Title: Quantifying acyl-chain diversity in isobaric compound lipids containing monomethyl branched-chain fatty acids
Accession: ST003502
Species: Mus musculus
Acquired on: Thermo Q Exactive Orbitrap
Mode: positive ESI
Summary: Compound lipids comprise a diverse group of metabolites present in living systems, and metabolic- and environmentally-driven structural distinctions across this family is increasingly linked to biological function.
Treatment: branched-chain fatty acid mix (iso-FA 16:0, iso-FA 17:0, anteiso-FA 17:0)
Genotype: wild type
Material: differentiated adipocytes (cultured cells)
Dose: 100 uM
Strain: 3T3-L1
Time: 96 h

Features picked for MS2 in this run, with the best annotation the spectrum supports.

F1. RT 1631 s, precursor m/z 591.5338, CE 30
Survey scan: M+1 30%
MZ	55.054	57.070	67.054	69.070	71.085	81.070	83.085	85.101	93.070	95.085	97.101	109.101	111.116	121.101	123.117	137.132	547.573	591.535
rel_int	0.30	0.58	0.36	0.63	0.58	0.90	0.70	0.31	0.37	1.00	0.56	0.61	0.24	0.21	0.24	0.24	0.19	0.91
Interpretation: The ion is C38H71O4+.
Peak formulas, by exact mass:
- 591.535 C38H71O4+ (precursor)
- 137.132 C10H17+
- 123.117 C9H15+
- 121.101 C9H13+
- 111.116 C8H15+
- 109.101 C8H13+
- 97.101 C7H13+
- 95.085 C7H11+
- 93.070 C7H9+
- 85.101 C6H13+
- 83.085 C6H11+
- 81.070 C6H9+
- 71.085 C5H11+
- 69.070 C5H9+
- 67.054 C5H7+
- 57.070 C4H9+
- 55.054 C4H7+

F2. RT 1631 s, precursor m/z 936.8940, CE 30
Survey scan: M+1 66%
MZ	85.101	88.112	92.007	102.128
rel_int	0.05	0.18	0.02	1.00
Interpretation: The ion is C59H118NO6+. Class: Glycerolipids.
Peak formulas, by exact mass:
- 85.101 C6H13+

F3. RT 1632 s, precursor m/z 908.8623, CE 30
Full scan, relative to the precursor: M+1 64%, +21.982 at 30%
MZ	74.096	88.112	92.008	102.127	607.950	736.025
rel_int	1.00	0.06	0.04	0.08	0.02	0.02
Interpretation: The ion is C57H114NO6+. Class: Glycerolipids.

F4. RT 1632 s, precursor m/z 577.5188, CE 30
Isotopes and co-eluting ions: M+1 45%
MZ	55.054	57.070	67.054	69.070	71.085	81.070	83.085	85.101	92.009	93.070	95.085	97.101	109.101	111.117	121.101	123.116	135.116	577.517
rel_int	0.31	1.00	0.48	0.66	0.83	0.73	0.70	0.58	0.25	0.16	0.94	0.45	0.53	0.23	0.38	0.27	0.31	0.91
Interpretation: The ion is C37H69O4+. Class: Glycerolipids.
Peak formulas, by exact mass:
- 577.517 C37H69O4+ (precursor)
- 135.116 C10H15+
- 123.116 C9H15+
- 121.101 C9H13+
- 111.117 C8H15+
- 109.101 C8H13+
- 97.101 C7H13+
- 95.085 C7H11+
- 93.070 C7H9+
- 85.101 C6H13+
- 83.085 C6H11+
- 81.070 C6H9+
- 71.085 C5H11+
- 69.070 C5H9+
- 67.054 C5H7+
- 57.070 C4H9+
- 55.054 C4H7+

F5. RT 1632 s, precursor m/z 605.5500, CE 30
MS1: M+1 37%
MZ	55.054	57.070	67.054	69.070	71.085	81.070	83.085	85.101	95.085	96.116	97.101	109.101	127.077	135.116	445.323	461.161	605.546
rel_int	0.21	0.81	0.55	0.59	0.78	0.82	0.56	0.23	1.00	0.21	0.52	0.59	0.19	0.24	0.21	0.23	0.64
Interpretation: The ion is C39H73O4+.
Peak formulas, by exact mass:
- 605.546 C39H73O4+ (precursor)
- 135.116 C10H15+
- 109.101 C8H13+
- 97.101 C7H13+
- 95.085 C7H11+
- 85.101 C6H13+
- 83.085 C6H11+
- 81.070 C6H9+
- 71.085 C5H11+
- 69.070 C5H9+
- 67.054 C5H7+
- 57.070 C4H9+
- 55.054 C4H7+

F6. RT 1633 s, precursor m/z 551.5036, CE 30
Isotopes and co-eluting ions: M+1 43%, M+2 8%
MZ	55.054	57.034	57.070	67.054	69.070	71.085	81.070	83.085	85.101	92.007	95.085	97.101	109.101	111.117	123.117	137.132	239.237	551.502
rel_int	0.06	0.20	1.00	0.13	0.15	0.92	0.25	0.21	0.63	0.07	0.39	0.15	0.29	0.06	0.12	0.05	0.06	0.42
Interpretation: The ion is C35H67O4+. Class: Glycerolipids.
Peak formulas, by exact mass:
- 551.502 C35H67O4+ (precursor)
- 239.237 C16H31O+
- 137.132 C10H17+
- 123.117 C9H15+
- 111.117 C8H15+
- 109.101 C8H13+
- 97.101 C7H13+
- 95.085 C7H11+
- 85.101 C6H13+
- 83.085 C6H11+
- 81.070 C6H9+
- 71.085 C5H11+
- 69.070 C5H9+
- 67.054 C5H7+
- 57.070 C4H9+
- 57.034 C3H5O+
- 55.054 C4H7+

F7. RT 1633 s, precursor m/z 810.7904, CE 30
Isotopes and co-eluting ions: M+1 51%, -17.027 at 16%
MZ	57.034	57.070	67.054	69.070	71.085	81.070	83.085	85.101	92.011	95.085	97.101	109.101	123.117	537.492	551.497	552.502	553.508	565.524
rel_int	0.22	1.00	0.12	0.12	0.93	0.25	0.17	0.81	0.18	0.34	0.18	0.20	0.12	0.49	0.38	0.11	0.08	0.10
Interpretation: Tentative composition C51H104NO5+.
Peak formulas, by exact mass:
- 123.117 C9H15+
- 109.101 C8H13+
- 97.101 C7H13+
- 95.085 C7H11+
- 85.101 C6H13+
- 83.085 C6H11+
- 81.070 C6H9+
- 71.085 C5H11+
- 69.070 C5H9+
- 67.054 C5H7+
- 57.070 C4H9+
- 57.034 C3H5O+

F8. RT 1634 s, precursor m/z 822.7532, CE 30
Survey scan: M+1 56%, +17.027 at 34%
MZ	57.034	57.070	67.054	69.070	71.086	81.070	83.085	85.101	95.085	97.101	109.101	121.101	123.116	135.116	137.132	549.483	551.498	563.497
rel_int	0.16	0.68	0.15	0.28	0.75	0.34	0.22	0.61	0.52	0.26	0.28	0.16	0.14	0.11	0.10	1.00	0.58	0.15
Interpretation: triacylglycerol; TG 48:1; C51H96O6; [M+NH4]+.
Peak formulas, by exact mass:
- 137.132 C10H17+
- 135.116 C10H15+
- 123.116 C9H15+
- 121.101 C9H13+
- 109.101 C8H13+
- 97.101 C7H13+
- 95.085 C7H11+
- 85.101 C6H13+
- 83.085 C6H11+
- 81.070 C6H9+
- 71.086 C5H11+
- 69.070 C5H9+
- 67.054 C5H7+
- 57.070 C4H9+
- 57.034 C3H5O+

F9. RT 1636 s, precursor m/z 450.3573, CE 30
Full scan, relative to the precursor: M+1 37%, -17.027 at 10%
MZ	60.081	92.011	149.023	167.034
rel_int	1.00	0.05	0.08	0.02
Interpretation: The ion is C27H48NO4+.
Peak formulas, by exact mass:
- 149.023 C8H5O3+
- 60.081 C3H10N+

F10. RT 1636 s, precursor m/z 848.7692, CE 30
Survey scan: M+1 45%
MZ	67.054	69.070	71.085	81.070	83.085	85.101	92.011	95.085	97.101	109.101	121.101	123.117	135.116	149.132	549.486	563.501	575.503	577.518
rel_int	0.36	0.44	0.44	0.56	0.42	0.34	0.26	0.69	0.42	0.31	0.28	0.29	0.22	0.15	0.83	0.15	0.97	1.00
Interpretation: [M+NH4]+ of TG 50:2, C53H98O6 (rule-based lipid annotation).
Peak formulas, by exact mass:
- 577.518 C37H69O4+
- 575.503 C37H67O4+
- 563.501 C36H67O4+
- 549.486 C35H65O4+
- 149.132 C11H17+
- 135.116 C10H15+
- 123.117 C9H15+
- 121.101 C9H13+
- 109.101 C8H13+
- 97.101 C7H13+
- 95.085 C7H11+
- 85.101 C6H13+
- 83.085 C6H11+
- 81.070 C6H9+
- 71.085 C5H11+
- 69.070 C5H9+
- 67.054 C5H7+

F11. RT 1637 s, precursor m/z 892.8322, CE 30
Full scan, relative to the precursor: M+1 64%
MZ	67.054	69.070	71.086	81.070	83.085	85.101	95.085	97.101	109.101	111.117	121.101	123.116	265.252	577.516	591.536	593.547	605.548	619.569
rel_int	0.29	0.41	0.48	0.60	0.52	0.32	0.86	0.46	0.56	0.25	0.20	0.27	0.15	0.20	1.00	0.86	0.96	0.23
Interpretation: Level 3: TG 53:1 | C56H106O6 | [M+NH4]+.
Peak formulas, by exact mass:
- 605.548 C39H73O4+
- 593.547 C38H73O4+
- 577.516 C37H69O4+
- 265.252 C18H33O+
- 123.116 C9H15+
- 121.101 C9H13+
- 111.117 C8H15+
- 109.101 C8H13+
- 97.101 C7H13+
- 95.085 C7H11+
- 85.101 C6H13+
- 83.085 C6H11+
- 81.070 C6H9+
- 71.086 C5H11+
- 69.070 C5H9+
- 67.054 C5H7+

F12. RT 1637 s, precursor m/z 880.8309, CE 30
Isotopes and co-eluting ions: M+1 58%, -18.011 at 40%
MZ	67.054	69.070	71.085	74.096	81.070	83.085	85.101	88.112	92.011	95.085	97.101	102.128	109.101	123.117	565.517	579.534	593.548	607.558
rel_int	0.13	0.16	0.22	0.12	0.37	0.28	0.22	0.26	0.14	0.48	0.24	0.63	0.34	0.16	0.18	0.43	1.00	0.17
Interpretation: The ion is C55H110NO6+. Class: Glycerolipids.
Peak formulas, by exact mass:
- 593.548 C38H73O4+
- 579.534 C37H71O4+
- 565.517 C36H69O4+
- 123.117 C9H15+
- 109.101 C8H13+
- 97.101 C7H13+
- 95.085 C7H11+
- 85.101 C6H13+
- 83.085 C6H11+
- 81.070 C6H9+
- 71.085 C5H11+
- 69.070 C5H9+
- 67.054 C5H7+

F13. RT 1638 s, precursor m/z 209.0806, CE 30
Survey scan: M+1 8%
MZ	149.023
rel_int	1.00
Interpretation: Ion C11H13O4+, likely [M+H]+ of C11H12O4; structure open. Class: Benzene and substituted derivatives.
Peak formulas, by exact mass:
- 149.023 C8H5O3+ loss of C3H8O
Ranked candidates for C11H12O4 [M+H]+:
- 2-propoxycarbonylbenzoic acid, CCCOC(=O)c1ccccc1C(=O)O (0.27)
- other (0.73)

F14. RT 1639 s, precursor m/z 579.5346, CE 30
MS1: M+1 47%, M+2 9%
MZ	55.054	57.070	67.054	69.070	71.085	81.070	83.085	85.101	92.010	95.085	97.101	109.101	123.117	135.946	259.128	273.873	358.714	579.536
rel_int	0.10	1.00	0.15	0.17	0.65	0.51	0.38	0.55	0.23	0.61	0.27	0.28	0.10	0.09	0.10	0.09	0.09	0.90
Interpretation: The ion is C37H71O4+.
Peak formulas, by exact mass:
- 579.536 C37H71O4+ (precursor)
- 123.117 C9H15+
- 109.101 C8H13+
- 97.101 C7H13+
- 95.085 C7H11+
- 85.101 C6H13+
- 83.085 C6H11+
- 81.070 C6H9+
- 71.085 C5H11+
- 69.070 C5H9+
- 67.054 C5H7+
- 57.070 C4H9+
- 55.054 C4H7+

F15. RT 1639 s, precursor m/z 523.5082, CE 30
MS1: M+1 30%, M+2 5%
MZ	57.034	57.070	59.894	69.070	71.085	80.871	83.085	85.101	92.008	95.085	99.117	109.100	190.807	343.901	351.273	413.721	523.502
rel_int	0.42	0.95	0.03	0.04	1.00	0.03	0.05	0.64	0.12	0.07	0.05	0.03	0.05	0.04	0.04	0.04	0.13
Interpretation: Tentative composition C34H67O3+.
Peak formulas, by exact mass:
- 523.502 C34H67O3+ (precursor)
- 99.117 C7H15+
- 95.085 C7H11+
- 85.101 C6H13+
- 83.085 C6H11+
- 71.085 C5H11+
- 57.070 C4H9+
- 57.034 C3H5O+

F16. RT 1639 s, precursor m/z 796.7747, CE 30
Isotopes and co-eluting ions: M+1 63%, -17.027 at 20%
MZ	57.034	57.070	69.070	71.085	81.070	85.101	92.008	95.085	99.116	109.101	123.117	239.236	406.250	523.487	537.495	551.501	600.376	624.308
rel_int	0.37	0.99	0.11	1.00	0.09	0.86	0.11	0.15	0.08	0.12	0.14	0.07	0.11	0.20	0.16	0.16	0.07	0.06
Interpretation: Ion C50H102NO5+, likely [M+NH4]+ of C50H98O5; structure open. Class: Glycerolipids.
Peak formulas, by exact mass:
- 239.236 C16H31O+
- 123.117 C9H15+
- 109.101 C8H13+
- 99.116 C7H15+
- 95.085 C7H11+
- 85.101 C6H13+
- 81.070 C6H9+
- 71.085 C5H11+
- 69.070 C5H9+
- 57.070 C4H9+
- 57.034 C3H5O+

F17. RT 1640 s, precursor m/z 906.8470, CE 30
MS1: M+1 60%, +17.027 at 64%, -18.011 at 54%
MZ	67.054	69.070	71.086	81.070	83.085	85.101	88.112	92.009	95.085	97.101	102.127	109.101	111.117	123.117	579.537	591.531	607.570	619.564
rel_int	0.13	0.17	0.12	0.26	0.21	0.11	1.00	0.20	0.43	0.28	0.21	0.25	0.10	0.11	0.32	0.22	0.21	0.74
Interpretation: The ion is C57H112NO6+. Class: Glycerolipids.
Peak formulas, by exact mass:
- 619.564 C40H75O4+
- 123.117 C9H15+
- 111.117 C8H15+
- 109.101 C8H13+
- 97.101 C7H13+
- 95.085 C7H11+
- 85.101 C6H13+
- 83.085 C6H11+
- 81.070 C6H9+
- 71.086 C5H11+
- 69.070 C5H9+
- 67.054 C5H7+

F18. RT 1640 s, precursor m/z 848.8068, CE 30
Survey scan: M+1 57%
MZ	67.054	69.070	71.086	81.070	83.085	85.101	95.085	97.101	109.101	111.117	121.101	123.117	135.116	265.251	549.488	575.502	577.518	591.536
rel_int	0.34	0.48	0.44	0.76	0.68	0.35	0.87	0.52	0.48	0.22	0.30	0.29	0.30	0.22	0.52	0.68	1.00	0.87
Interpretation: The ion is C54H106NO5+. Another ion of the same compound would help confirm this.
Peak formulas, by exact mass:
- 577.518 C37H69O4+
- 549.488 C35H65O4+
- 265.251 C18H33O+
- 135.116 C10H15+
- 123.117 C9H15+
- 121.101 C9H13+
- 111.117 C8H15+
- 109.101 C8H13+
- 97.101 C7H13+
- 95.085 C7H11+
- 85.101 C6H13+
- 83.085 C6H11+
- 81.070 C6H9+
- 71.086 C5H11+
- 69.070 C5H9+
- 67.054 C5H7+

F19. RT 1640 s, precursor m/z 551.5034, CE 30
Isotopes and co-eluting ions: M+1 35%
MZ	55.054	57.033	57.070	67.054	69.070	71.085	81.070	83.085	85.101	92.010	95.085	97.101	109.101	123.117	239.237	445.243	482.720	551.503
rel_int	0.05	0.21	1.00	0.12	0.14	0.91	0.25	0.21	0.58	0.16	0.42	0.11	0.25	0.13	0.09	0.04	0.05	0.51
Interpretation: The ion is C35H67O4+. Class: Glycerolipids.
Peak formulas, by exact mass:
- 551.503 C35H67O4+ (precursor)
- 239.237 C16H31O+
- 123.117 C9H15+
- 109.101 C8H13+
- 97.101 C7H13+
- 95.085 C7H11+
- 85.101 C6H13+
- 83.085 C6H11+
- 81.070 C6H9+
- 71.085 C5H11+
- 69.070 C5H9+
- 67.054 C5H7+
- 57.070 C4H9+
- 57.033 C3H5O+
- 55.054 C4H7+

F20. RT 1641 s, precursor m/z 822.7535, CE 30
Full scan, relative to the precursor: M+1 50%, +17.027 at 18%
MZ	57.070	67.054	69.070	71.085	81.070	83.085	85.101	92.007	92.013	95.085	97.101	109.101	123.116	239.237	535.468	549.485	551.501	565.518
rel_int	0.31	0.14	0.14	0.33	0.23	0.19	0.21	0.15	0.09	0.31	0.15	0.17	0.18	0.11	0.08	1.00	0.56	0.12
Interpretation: Level 3: TG 48:1 | C51H96O6 | [M+NH4]+.
Peak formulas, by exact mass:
- 565.518 C36H69O4+
- 551.501 C35H67O4+
- 549.485 C35H65O4+
- 239.237 C16H31O+
- 123.116 C9H15+
- 109.101 C8H13+
- 97.101 C7H13+
- 95.085 C7H11+
- 85.101 C6H13+
- 83.085 C6H11+
- 81.070 C6H9+
- 71.085 C5H11+
- 69.070 C5H9+
- 67.054 C5H7+
- 57.070 C4H9+

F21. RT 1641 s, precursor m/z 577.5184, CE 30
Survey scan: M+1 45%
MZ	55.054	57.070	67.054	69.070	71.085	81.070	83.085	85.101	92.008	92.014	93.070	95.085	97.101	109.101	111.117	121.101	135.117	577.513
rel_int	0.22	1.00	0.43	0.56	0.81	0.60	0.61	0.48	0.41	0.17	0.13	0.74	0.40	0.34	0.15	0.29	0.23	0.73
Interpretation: Unknown.

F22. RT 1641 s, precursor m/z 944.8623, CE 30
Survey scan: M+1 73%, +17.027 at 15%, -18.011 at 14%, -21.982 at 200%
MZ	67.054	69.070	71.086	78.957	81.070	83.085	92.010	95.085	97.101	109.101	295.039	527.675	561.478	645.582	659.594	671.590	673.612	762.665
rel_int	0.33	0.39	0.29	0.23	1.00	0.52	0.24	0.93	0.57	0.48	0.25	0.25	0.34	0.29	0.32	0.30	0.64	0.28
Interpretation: Tentative composition C60H114NO6+.
Peak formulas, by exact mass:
- 673.612 C44H81O4+
- 659.594 C43H79O4+
- 645.582 C42H77O4+
- 109.101 C8H13+
- 97.101 C7H13+
- 95.085 C7H11+
- 83.085 C6H11+
- 81.070 C6H9+
- 71.086 C5H11+
- 69.070 C5H9+
- 67.054 C5H7+

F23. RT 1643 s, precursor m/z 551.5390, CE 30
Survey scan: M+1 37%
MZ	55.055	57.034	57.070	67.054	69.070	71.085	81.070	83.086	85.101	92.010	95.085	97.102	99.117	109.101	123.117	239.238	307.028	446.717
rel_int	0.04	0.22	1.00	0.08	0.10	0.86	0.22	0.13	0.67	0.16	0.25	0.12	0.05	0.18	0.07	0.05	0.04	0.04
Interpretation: Level 4: C36H70O3 | [M+H]+.
Peak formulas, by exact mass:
- 123.117 C9H15+
- 109.101 C8H13+
- 99.117 C7H15+
- 97.102 C7H13+
- 95.085 C7H11+
- 85.101 C6H13+
- 83.086 C6H11+
- 81.070 C6H9+
- 71.085 C5H11+
- 69.070 C5H9+
- 67.054 C5H7+
- 57.070 C4H9+
- 57.034 C3H5O+
- 55.055 C4H7+

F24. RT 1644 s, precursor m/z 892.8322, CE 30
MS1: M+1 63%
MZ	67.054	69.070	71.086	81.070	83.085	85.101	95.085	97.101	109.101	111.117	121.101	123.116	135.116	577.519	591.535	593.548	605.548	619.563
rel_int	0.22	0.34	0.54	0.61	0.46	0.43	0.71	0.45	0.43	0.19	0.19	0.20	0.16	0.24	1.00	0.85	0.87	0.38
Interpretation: Lipid: TG 53:1 (C56H106O6, [M+NH4]+). Only the total of carbons and double bonds is known.
Peak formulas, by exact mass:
- 619.563 C40H75O4+
- 605.548 C39H73O4+
- 593.548 C38H73O4+
- 591.535 C38H71O4+
- 577.519 C37H69O4+
- 135.116 C10H15+
- 123.116 C9H15+
- 121.101 C9H13+
- 111.117 C8H15+
- 109.101 C8H13+
- 97.101 C7H13+
- 95.085 C7H11+
- 85.101 C6H13+
- 83.085 C6H11+
- 81.070 C6H9+
- 71.086 C5H11+
- 69.070 C5H9+
- 67.054 C5H7+

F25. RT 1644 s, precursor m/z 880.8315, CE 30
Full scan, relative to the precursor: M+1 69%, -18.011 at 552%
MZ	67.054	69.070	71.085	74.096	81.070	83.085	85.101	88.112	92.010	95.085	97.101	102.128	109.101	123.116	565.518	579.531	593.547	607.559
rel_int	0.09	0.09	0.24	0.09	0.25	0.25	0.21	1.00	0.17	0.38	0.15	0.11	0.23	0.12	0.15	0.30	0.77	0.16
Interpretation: The ion is C55H110NO6+. Class: Glycerolipids.
Peak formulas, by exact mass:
- 593.547 C38H73O4+
- 579.531 C37H71O4+
- 565.518 C36H69O4+
- 123.116 C9H15+
- 109.101 C8H13+
- 97.101 C7H13+
- 95.085 C7H11+
- 85.101 C6H13+
- 83.085 C6H11+
- 81.070 C6H9+
- 71.085 C5H11+
- 69.070 C5H9+
- 67.054 C5H7+

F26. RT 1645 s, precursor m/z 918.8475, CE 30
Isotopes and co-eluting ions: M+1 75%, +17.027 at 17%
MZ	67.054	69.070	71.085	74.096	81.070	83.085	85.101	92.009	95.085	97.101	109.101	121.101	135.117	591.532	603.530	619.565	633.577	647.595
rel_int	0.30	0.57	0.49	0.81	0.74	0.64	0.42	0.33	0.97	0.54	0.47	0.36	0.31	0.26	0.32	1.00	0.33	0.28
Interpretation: The ion is C58H112NO6+. Class: Glycerolipids.
Peak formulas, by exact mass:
- 647.595 C42H79O4+
- 619.565 C40H75O4+
- 591.532 C38H71O4+
- 135.117 C10H15+
- 121.101 C9H13+
- 109.101 C8H13+
- 97.101 C7H13+
- 95.085 C7H11+
- 85.101 C6H13+
- 83.085 C6H11+
- 81.070 C6H9+
- 71.085 C5H11+
- 69.070 C5H9+
- 67.054 C5H7+

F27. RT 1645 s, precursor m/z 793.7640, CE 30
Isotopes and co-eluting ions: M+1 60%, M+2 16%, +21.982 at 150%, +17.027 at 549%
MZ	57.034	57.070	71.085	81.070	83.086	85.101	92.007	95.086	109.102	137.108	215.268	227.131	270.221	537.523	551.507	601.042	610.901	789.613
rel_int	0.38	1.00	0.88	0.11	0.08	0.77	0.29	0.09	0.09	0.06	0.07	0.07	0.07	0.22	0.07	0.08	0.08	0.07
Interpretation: Ion C51H101O5+, likely [M+H]+ of C51H100O5; structure open. Class: Glycerolipids.
Peak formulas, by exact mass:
- 537.523 C35H69O3+
- 109.102 C8H13+
- 95.086 C7H11+
- 85.101 C6H13+
- 83.086 C6H11+
- 81.070 C6H9+
- 71.085 C5H11+
- 57.070 C4H9+
- 57.034 C3H5O+

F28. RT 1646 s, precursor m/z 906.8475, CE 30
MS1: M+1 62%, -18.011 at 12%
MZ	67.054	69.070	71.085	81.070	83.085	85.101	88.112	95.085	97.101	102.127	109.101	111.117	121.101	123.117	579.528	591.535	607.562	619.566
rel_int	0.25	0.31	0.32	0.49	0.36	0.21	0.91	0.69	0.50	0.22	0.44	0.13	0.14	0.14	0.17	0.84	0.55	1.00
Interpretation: The ion is C57H112NO6+.
Peak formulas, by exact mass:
- 619.566 C40H75O4+
- 591.535 C38H71O4+
- 123.117 C9H15+
- 121.101 C9H13+
- 111.117 C8H15+
- 109.101 C8H13+
- 97.101 C7H13+
- 95.085 C7H11+
- 85.101 C6H13+
- 83.085 C6H11+
- 81.070 C6H9+
- 71.085 C5H11+
- 69.070 C5H9+
- 67.054 C5H7+

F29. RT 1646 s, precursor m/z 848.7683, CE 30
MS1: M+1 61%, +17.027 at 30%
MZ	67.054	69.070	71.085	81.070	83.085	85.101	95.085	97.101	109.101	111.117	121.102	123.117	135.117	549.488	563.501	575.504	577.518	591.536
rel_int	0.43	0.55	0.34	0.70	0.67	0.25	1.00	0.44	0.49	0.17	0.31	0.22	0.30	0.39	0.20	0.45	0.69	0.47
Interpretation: triacylglycerol; TG 50:2; C53H98O6; [M+NH4]+.
Peak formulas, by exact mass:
- 577.518 C37H69O4+
- 563.501 C36H67O4+
- 549.488 C35H65O4+
- 123.117 C9H15+
- 121.102 C9H13+
- 111.117 C8H15+
- 109.101 C8H13+
- 97.101 C7H13+
- 95.085 C7H11+
- 85.101 C6H13+
- 83.085 C6H11+
- 81.070 C6H9+
- 71.085 C5H11+
- 69.070 C5H9+
- 67.054 C5H7+
